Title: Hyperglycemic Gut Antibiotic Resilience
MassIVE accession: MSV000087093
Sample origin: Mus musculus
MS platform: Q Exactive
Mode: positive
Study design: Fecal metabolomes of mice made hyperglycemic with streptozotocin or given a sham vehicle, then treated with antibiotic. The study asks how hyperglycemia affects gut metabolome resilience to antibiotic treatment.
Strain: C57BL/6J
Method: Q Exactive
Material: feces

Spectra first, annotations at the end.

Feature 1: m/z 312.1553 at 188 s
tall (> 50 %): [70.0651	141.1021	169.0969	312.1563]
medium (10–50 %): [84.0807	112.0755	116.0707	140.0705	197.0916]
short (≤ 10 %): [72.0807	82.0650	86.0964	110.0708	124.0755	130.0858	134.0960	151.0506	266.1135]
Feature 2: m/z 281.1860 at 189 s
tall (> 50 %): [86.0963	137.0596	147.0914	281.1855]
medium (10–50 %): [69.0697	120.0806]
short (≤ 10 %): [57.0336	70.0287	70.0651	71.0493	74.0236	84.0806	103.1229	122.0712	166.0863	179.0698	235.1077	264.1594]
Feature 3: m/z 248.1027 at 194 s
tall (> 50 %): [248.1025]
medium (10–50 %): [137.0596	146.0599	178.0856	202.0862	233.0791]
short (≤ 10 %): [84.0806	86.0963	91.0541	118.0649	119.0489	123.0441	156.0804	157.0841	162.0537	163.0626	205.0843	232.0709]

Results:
1 (312.1553): Likely formula C14H21N3O5 ([M+H]+, ion C14H22N3O5+).
Peaks: 70.0651: C4H8N+ | 72.0807: C4H10N+ | 82.0650: C5H8N+ | 84.0807: C5H10N+ | 86.0964: C5H12N+ | 110.0708: C5H8N3+ | 112.0755: C6H10NO+ | 116.0707: C5H10NO2+ | 124.0755: C7H10NO+ | 130.0858: C6H12NO2+ | 134.0960: C9H12N+ | 140.0705: C7H10NO2+ | 141.1021: C7H13N2O+ | 151.0506: C7H7N2O2+ | 169.0969: C8H13N2O2+ | 197.0916: C9H13N2O3+ | 266.1135: C12H16N3O4+ (C2H6O lost) | 312.1563: precursor
2 (281.1860): Likely formula C15H24N2O3 ([M+H]+, ion C15H25N2O3+).
Peaks: 57.0336: C3H5O+ | 69.0697: C5H9+ | 70.0287: C3H4NO+ | 70.0651: C4H8N+ | 74.0236: C2H4NO2+ | 84.0806: C5H10N+ | 86.0963: C5H12N+ | 103.1229: C5H15N2+ | 120.0806: C8H10N+ | 137.0596: C8H9O2+ | 147.0914: C9H11N2+ | 166.0863: C9H12NO2+ | 179.0698: C10H11O3+ | 264.1594: C15H22NO3+ (NH3 lost) | 281.1855: precursor
Candidates for C15H24N2O3 [M+H]+, with the chance of each: 0.15 COc1cc(CCC(=O)NCCCCCN)ccc1O (in silico) | 0.85 none of these
3 (248.1027): Likely formula C12H13N3O3 ([M+H]+, ion C12H14N3O3+).
Peaks: 84.0806: C5H10N+ | 91.0541: C7H7+ | 118.0649: C8H8N+ | 119.0489: C8H7O+ | 123.0441: C7H7O2+ | 137.0596: C8H9O2+ | 146.0599: C9H8NO+ | 156.0804: C11H10N+ (CH4N2O3 lost) | 163.0626: C9H9NO2+• | 178.0856: C10H12NO2+ (C2H2N2O lost) | 205.0843: C10H11N3O2+• | 232.0709: C11H10N3O3+ (CH4 lost) | 233.0791: C11H11N3O3+• | 248.1025: precursor
Candidates for C12H13N3O3 [M+H]+, with the chance of each: 0.10 COc1cc(C=C2C(=O)N=C(N)N2C)ccc1O | 0.90 none of these
